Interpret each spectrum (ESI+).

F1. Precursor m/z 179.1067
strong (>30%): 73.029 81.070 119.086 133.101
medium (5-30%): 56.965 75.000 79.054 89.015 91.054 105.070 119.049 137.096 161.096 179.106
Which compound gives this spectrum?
Assigned ions: 133.101 C10H13+, 119.086 C9H11+, 81.070 C6H9+. Composition C11H15O2+; not identified further. May be an in-source fragment. (p = 0.99). RT 1.7 min.

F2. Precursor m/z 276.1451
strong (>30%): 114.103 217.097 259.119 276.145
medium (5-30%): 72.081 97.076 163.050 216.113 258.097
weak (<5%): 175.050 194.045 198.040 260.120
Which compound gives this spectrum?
Fragment formulas: 259.119 C13H15N4O2+, 217.097 C12H13N2O2+, 163.050 C8H7N2O2+, 114.103 C5H12N3+. Likely formula C13H17N5O2 ([M+H]+, ion C13H18N5O2+). (p = 0.93). RT 1.7 min.

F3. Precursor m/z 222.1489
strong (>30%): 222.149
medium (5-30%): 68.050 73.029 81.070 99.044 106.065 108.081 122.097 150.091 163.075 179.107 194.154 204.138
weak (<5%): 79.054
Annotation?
Fragment formulas: 150.091 C9H12NO+, 108.081 C7H10N+, 81.070 C6H9+. Composition C13H20NO2+; not identified further. (p = 1.00). RT 1.7 min.

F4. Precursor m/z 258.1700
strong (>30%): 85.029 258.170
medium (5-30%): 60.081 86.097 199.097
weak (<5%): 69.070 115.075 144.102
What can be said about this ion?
Assigned ions: 199.097 C10H15O4+, 86.097 C5H12N+, 85.029 C4H5O2+, 60.081 C3H10N+. Lipid: CAR 6:1 (C13H23NO4, [M+H]+). RT 1.7 min.

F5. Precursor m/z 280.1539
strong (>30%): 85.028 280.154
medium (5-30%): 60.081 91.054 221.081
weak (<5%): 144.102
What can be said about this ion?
The precursor loses C3H9N (trimethylamine) to 221.081. Diagnostic: 85.028 acylcarnitine marker, 60.081 protonated trimethylamine. Putatively Phenylacetyl-carnitine (C15H22NO4, [M]+): C[N+](C)(C)CC(CC(=O)O)OC(=O)Cc1ccccc1. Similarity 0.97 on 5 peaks. RT 1.7 min.

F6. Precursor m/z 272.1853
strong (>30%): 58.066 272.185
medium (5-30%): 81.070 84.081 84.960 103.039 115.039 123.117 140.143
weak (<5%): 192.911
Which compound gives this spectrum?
Main product ions: 123.117 C9H15+, 81.070 C6H9+, 58.066 C3H8N+. Likely formula C14H25NO4 ([M+H]+, ion C14H26NO4+). Likely class: Fatty Acyls. (p = 0.96). RT 1.7 min.
Ranked candidates for C14H25NO4 [M+H]+: COC(=O)CCC(=O)OC1CC(C)(C)NC(C)(C)C1, p=0.25; CC1(C)CC(OC(=O)CCCC(=O)O)CC(C)(C)N1, p=0.23; CC(CC(=O)OC1CC(C)(C)NC(C)(C)C1)C(=O)O, p=0.04; not listed, p=0.48

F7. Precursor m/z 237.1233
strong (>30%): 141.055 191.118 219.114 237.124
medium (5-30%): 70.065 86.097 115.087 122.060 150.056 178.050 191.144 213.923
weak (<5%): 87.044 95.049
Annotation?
Assigned ions: 219.114 C12H15N2O2+, 191.118 C11H15N2O+, 141.055 C7H9O3+, 70.065 C4H8N+. Composition C12H17N2O3+; not identified further. (p = 0.97). RT 1.7 min.

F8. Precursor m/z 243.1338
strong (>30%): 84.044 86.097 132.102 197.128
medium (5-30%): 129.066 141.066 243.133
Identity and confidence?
Assigned ions: 132.102 C6H14NO2+, 86.097 C5H12N+, 84.044 C4H6NO+. Level 3: related to the [M+H]+ ion of Pyroglutamylvaline, CC(C)C(NC(=O)C1CCC(=O)N1)C(=O)O, with +CH2 (+14.0157 Da). That gives C11H18N2O4 ([M+H]+). Probably one more CH2 (methylated form or homolog); the site is not known. The formula is firmer than the structure. RT 1.7 min.

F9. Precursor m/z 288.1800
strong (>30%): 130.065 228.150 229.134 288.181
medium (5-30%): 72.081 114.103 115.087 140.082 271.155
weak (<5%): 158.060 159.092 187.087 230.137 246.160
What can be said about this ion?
Main product ions: 271.155 C15H19N4O+, 229.134 C14H17N2O+, 228.150 C14H18N3+, 130.065 C9H8N+. Likely formula C15H21N5O ([M+H]+, ion C15H22N5O+). (p = 0.98). RT 1.7 min.
Ranked candidates for C15H21N5O [M+H]+: NC(N)=NCCCCNC(=O)Cc1c[nH]c2ccccc12, p=0.48; not listed, p=0.52

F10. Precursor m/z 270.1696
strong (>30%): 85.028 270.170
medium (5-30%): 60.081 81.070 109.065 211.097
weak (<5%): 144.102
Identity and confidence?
Main product ions: 211.097 C11H15O4+, 144.102 C7H14NO2+, 109.065 C7H9O+, 85.028 C4H5O2+, 81.070 C6H9+, 60.081 C3H10N+. acylcarnitine; CAR 7:2; C14H23NO4; [M+H]+. RT 1.8 min.

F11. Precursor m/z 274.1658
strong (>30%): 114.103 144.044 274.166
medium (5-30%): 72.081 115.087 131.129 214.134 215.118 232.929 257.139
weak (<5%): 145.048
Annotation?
Likely formula C14H19N5O ([M+H]+, ion C14H20N5O+). Likely class: Indoles and derivatives. (p = 0.98). RT 1.8 min.
Ranked candidates for C14H19N5O [M+H]+: NC(N)=NCCCCNC(=O)c1c[nH]c2ccccc12, p=0.45; not listed, p=0.55

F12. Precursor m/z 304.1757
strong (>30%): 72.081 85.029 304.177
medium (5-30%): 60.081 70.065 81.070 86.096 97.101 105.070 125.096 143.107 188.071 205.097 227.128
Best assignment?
Assigned ions: 188.071 C11H10NO2+, 143.107 C8H15O2+, 125.096 C8H13O+, 86.096 C5H12N+, 85.029 C4H5O2+, 72.081 C4H10N+. acylcarnitine; CAR 7:1;O2; C14H25NO6; [M+H]+. RT 1.8 min.

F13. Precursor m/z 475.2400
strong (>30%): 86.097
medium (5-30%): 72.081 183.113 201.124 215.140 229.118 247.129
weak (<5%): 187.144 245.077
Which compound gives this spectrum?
Fragments: 201.124 C9H17N2O3+, 86.097 C5H12N+, 72.081 C4H10N+. Composition C20H35N4O9+; not identified further. (p = 0.98). RT 1.8 min.

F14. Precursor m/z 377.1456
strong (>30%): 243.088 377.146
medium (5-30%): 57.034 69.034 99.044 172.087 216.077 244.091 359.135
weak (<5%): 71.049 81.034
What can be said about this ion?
Assigned ions: 172.087 C10H10N3+, 99.044 C5H7O2+, 69.034 C4H5O+, 57.034 C3H5O+. C17H20N4O6, seen as [M+H]+. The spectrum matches Riboflavin, OCC(O)C(O)C(O)Cn1c2nc(=O)nc(O)c-2nc2cc(C)c(C)cc21 (MSI level 2). RT 1.8 min.

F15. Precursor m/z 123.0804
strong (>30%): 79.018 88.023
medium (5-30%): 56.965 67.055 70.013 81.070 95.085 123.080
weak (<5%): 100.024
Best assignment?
Fragments: 81.070 C6H9+, 79.018 C5H3O+. Likely formula C8H10O ([M+H]+, ion C8H11O+). (p = 0.99). RT 1.9 min.

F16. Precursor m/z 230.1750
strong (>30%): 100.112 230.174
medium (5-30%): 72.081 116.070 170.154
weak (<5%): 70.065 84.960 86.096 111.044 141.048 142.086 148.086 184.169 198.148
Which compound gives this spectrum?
Fragment formulas: 116.070 C5H10NO2+, 100.112 C6H14N+. Likely formula C12H23NO3 ([M+H]+, ion C12H24NO3+). (p = 0.84). RT 1.9 min.

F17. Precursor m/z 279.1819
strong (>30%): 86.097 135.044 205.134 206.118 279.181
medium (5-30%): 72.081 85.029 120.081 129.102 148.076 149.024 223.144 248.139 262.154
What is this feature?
Fragments: 206.118 C12H16NO2+, 205.134 C12H17N2O+, 135.044 C8H7O2+, 86.097 C5H12N+. Formula only (level 4): C14H22N4O2, [M+H]+. RT 1.9 min.

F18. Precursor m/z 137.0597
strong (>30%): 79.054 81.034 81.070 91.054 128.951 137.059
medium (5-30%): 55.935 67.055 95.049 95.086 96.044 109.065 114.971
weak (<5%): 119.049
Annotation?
Peaks explained: 91.054 C7H7+, 81.070 C6H9+, 81.034 C5H5O+, 79.054 C6H7+. Composition C8H9O2+; not identified further. (p = 1.00). RT 1.9 min.
Ranked candidates: alpha-Methyl-2-furanacrolein, CC(C=O)=Cc1ccco1 as [M+H]+, p=0.12; Furfuryl propionate, CCC(=O)OCc1ccco1 as [M+H-H2O]+, p=0.04; 3-(3-Furanyl)-2-methyl-2-propenal, CC(C=O)=Cc1ccoc1 as [M+H]+, p=0.03; not listed, p=0.81

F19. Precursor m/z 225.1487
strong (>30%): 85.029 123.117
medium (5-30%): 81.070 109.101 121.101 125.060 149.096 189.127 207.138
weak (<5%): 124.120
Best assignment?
Main product ions: 123.117 C9H15+, 85.029 C4H5O2+. Composition C13H21O3+; not identified further. (p = 1.00). RT 2.0 min.

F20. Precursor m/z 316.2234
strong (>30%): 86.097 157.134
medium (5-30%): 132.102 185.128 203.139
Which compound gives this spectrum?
Fragments: 157.134 C8H17N2O+, 86.097 C5H12N+. Likely formula C15H29N3O4 ([M+H]+, ion C15H30N3O4+). (p = 1.00). RT 2.0 min.
Ranked candidates for C15H29N3O4 [M+H]+: Leu-Ala-Leu, CC(C)CC(N)C(=O)NC(C)C(=O)NC(CC(C)C)C(=O)O, p=0.13; not listed, p=0.87

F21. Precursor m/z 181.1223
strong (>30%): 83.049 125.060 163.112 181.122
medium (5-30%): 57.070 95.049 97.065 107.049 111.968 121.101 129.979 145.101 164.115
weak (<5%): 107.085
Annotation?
Peaks explained: 163.112 C11H15O+, 125.060 C7H9O2+, 97.065 C6H9O+, 95.049 C6H7O+, 83.049 C5H7O+, 57.070 C4H9+. Composition C11H17O2+; not identified further. May be an in-source fragment. (p = 1.00). RT 2.0 min.

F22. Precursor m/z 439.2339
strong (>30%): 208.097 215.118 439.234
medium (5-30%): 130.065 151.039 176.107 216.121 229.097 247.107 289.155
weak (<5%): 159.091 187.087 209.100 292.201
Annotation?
Main product ions: 289.155 C16H21N2O3+, 229.097 C13H13N2O2+, 215.118 C13H15N2O+, 208.097 C11H14NO3+, 176.107 C11H14NO+, 130.065 C9H8N+. Likely formula C24H30N4O4 ([M+H]+, ion C24H31N4O4+). (p = 0.95). RT 2.0 min.

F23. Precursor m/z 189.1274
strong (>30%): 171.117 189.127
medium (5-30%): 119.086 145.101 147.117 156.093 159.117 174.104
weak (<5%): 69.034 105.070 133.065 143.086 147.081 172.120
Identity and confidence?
Peaks explained: 171.117 C13H15+, 147.117 C11H15+, 145.101 C11H13+. Composition C13H17O+; not identified further. (p = 1.00). RT 2.0 min.

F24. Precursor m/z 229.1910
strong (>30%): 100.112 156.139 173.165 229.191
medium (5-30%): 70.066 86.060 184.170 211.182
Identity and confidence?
Peaks explained: 173.165 C9H21N2O+, 100.112 C6H14N+. Composition C12H25N2O2+; not identified further. Likely class: Carboxylic acids and derivatives. (p = 1.00). RT 2.0 min.

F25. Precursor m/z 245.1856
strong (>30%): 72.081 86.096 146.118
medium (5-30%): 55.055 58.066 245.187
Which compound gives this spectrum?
Fragment formulas: 146.118 C7H16NO2+, 86.096 C5H12N+, 72.081 C4H10N+, 58.066 C3H8N+. Likely formula C12H24N2O3 ([M+H]+, ion C12H25N2O3+). Likely class: Carboxylic acids and derivatives. (p = 0.97). RT 2.0 min.

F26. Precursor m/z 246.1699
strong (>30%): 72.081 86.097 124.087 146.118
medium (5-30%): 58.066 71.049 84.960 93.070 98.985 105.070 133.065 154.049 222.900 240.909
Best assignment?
Fragments: 146.118 C7H16NO2+, 86.097 C5H12N+, 72.081 C4H10N+. Composition C12H24NO4+; not identified further. Likely class: Carboxylic acids and derivatives. (p = 0.98). RT 2.0 min.

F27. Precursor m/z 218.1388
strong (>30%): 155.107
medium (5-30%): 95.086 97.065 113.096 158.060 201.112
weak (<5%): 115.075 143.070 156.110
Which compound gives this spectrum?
Fragments: 201.112 C10H17O4+, 155.107 C9H15O2+, 113.096 C7H13O+, 97.065 C6H9O+. Composition C10H20NO4+; not identified further. (p = 1.00). RT 2.0 min.

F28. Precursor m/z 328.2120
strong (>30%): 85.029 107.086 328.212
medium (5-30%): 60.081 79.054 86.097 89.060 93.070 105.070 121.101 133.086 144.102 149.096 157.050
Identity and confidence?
Fragments: 149.096 C10H13O+, 107.086 C8H11+, 85.029 C4H5O2+, 60.081 C3H10N+. Lipid: CAR 10:2;O (C17H29NO5, [M+H]+). RT 2.0 min.

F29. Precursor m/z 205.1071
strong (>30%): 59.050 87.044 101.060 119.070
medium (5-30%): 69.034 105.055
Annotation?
Peaks explained: 87.044 C4H7O2+, 59.050 C3H7O+. Likely formula C9H16O5 ([M+H]+, ion C9H17O5+). (p = 0.98). RT 2.1 min.
Ranked candidates for C9H16O5 [M+H]+: [(2R)-4-methoxy-4-oxobutan-2-yl] (3R)-3-hydroxybutanoate, COC(=O)CC(C)OC(=O)CC(C)O (in silico), p=0.11; not listed, p=0.89

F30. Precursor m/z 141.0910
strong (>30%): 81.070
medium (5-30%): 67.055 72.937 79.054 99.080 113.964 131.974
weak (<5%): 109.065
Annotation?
Fragment formulas: 99.080 C6H11O+, 81.070 C6H9+, 79.054 C6H7+, 67.055 C5H7+. Composition C8H13O2+; not identified further. (p = 1.00). RT 2.1 min.

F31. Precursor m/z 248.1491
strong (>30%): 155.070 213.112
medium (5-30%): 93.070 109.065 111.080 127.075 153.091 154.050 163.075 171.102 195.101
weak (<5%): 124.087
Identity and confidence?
Peaks explained: 213.112 C11H17O4+, 171.102 C9H15O3+, 163.075 C10H11O2+, 155.070 C8H11O3+, 153.091 C9H13O2+, 109.065 C7H9O+. Likely formula C11H18O5 ([M+NH4]+, ion C11H22NO5+). (p = 0.99). RT 2.1 min.

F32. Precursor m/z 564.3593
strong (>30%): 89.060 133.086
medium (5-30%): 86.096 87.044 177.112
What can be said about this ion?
Assigned ions: 177.112 C8H17O4+, 133.086 C6H13O3+, 89.060 C4H9O2+, 87.044 C4H7O2+. Composition C24H54NO13+; not identified further. Likely class: Organooxygen compounds. (p = 1.00). RT 2.1 min.

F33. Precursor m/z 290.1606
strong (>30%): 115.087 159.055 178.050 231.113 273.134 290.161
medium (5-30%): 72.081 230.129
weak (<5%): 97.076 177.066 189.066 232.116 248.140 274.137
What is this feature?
Peaks explained: 273.134 C14H17N4O2+, 231.113 C13H15N2O2+, 230.129 C13H16N3O+, 159.055 C9H7N2O+, 115.087 C5H11N2O+, 72.081 C4H10N+. Likely formula C14H19N5O2 ([M+H]+, ion C14H20N5O2+). (p = 0.94). RT 2.1 min.

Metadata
Source given for the study: environmental samples
Mass spectrometer: Q Exactive
Study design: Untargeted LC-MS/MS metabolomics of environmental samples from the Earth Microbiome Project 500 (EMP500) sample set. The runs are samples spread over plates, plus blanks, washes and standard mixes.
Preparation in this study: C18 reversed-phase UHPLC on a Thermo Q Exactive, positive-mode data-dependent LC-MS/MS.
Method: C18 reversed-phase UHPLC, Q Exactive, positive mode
Project: EMP 500 Metabolomics
